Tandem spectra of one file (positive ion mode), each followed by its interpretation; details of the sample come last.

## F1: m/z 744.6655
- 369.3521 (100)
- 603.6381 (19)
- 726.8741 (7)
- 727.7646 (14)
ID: cholesteryl ester; CE 24:5; C51H82O2; [M+NH4]+. It comes off at 73.2 min.
Fragment ions: 369.3521 = C27H45+

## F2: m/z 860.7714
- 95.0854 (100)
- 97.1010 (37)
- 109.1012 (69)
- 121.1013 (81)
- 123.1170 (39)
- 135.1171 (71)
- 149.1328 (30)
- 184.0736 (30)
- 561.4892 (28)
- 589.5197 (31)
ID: Lipid: TG 51:3 (C54H98O6, [M+NH4]+). It comes off at 70.5 min.
Fragment ions: 95.0854 = C7H11+ | 97.1010 = C7H13+ | 109.1012 = C8H13+ | 121.1013 = C9H13+ | 123.1170 = C9H15+ | 135.1171 = C10H15+ | 149.1328 = C11H17+ | 561.4892 = C36H65O4+ | 589.5197 = C38H69O4+

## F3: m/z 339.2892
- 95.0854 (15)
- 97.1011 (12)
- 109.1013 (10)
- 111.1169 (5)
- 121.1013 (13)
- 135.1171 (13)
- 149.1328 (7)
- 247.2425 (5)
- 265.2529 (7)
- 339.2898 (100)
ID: Ion formula C21H39O3+; adduct and structure open. It comes off at 61.5 min.
Fragment ions: 95.0854 = C7H11+ | 97.1011 = C7H13+ | 109.1013 = C8H13+ | 111.1169 = C8H15+ | 121.1013 = C9H13+ | 135.1171 = C10H15+ | 149.1328 = C11H17+ | 247.2425 = C18H31+ (loss of C3H8O3) | 265.2529 = C18H33O+ (loss of C3H6O2) | 339.2898 = C21H39O3+ (precursor)

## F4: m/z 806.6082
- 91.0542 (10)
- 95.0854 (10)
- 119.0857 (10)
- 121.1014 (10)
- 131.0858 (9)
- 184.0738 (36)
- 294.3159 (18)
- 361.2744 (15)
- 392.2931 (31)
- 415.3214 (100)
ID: Ion formula C47H85NO7P+; adduct and structure open. Class: Glycerophospholipids. It comes off at 61.9 min.
Fragment ions: 91.0542 = C7H7+ | 95.0854 = C7H11+ | 119.0857 = C9H11+ | 121.1014 = C9H13+ | 131.0858 = C10H11+ | 184.0738 = C5H15NO4P+ | 294.3159 = C20H40N+ | 361.2744 = C23H37O3+ | 392.2931 = C20H43NO4P+ | 415.3214 = C27H43O3+

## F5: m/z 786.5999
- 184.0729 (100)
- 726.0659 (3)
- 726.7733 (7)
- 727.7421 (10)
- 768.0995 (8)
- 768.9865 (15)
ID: [M+H]+ of PC 36:2, C44H84NO8P (rule-based lipid annotation). Sum composition; the individual chains are not resolved. It comes off at 84.4 min.
Fragment ions: 184.0729 = C5H15NO4P+

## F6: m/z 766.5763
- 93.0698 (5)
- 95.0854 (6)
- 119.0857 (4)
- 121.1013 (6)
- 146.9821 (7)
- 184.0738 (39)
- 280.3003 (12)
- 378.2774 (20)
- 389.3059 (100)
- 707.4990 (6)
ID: Ion formula C44H81NO7P+; adduct and structure open. Class: Glycerophospholipids. It comes off at 59.5 min.
Fragment ions: 93.0698 = C7H9+ | 95.0854 = C7H11+ | 121.1013 = C9H13+ | 184.0738 = C5H15NO4P+ | 280.3003 = C19H38N+ | 378.2774 = C19H41NO4P+ | 389.3059 = C25H41O3+ | 707.4990 = C41H72O7P+ (loss of C3H9N)

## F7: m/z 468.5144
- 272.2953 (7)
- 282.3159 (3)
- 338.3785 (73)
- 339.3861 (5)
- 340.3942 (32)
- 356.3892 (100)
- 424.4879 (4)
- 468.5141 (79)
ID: Ion C31H66NO+, likely [M]+ of C31H66NO; structure open. It comes off at 70.2 min.
Fragment ions: 272.2953 = C17H38NO+ | 338.3785 = C23H48N+ | 340.3942 = C23H50N+ | 356.3892 = C23H50NO+ | 468.5141 = C31H66NO+ (precursor)

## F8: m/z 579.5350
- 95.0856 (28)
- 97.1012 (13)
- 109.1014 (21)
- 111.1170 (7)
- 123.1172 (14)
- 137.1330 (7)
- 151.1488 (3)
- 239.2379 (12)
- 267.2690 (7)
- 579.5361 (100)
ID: Ion formula C37H71O4+; adduct and structure open. Class: Glycerolipids. It comes off at 63.4 min.
Fragment ions: 95.0856 = C7H11+ | 97.1012 = C7H13+ | 109.1014 = C8H13+ | 111.1170 = C8H15+ | 123.1172 = C9H15+ | 137.1330 = C10H17+ | 151.1488 = C11H19+ | 239.2379 = C16H31O+ | 267.2690 = C18H35O+ | 579.5361 = C37H71O4+ (precursor)

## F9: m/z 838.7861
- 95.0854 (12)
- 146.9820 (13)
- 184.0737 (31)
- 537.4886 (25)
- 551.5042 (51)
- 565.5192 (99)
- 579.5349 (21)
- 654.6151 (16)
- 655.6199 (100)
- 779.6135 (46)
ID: Lipid: TG 49:0 (C52H100O6, [M+NH4]+). It comes off at 71.8 min.
Fragment ions: 95.0854 = C7H11+ | 537.4886 = C34H65O4+ | 551.5042 = C35H67O4+ | 565.5192 = C36H69O4+ | 579.5349 = C37H71O4+

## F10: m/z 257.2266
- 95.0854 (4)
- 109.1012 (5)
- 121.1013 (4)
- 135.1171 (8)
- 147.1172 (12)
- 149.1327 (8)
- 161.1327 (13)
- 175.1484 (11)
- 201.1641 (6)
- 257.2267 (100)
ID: Ion formula C19H29+; adduct and structure open. Class: Steroids and steroid derivatives. It comes off at 73.5 min.
Fragment ions: 95.0854 = C7H11+ | 109.1012 = C8H13+ | 121.1013 = C9H13+ | 135.1171 = C10H15+ | 147.1172 = C11H15+ | 149.1327 = C11H17+ | 161.1327 = C12H17+ (loss of C7H12) | 175.1484 = C13H19+ (loss of C6H10) | 201.1641 = C15H21+ (loss of C4H8) | 257.2267 = C19H29+ (precursor)

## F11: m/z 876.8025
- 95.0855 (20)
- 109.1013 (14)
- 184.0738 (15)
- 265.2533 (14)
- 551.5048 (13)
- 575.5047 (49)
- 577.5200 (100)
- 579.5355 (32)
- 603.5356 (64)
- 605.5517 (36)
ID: [M+NH4]+ of TG 52:2, C55H102O6 (rule-based lipid annotation). It comes off at 71.7 min.
Fragment ions: 95.0855 = C7H11+ | 109.1013 = C8H13+ | 265.2533 = C18H33O+ | 551.5048 = C35H67O4+ | 575.5047 = C37H67O4+ | 577.5200 = C37H69O4+ | 579.5355 = C37H71O4+ | 603.5356 = C39H71O4+ | 605.5517 = C39H73O4+

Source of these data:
Sample origin: Homo sapiens
Instrument: LTQ Orbitrap Velos
Run details: treatment: icMERS-CoV infection; material: primary lung fibroblasts; method: lipidomics LC-MS/MS, positive mode, HSS T3, LTQ Orbitrap Velos; time: 48 h
Data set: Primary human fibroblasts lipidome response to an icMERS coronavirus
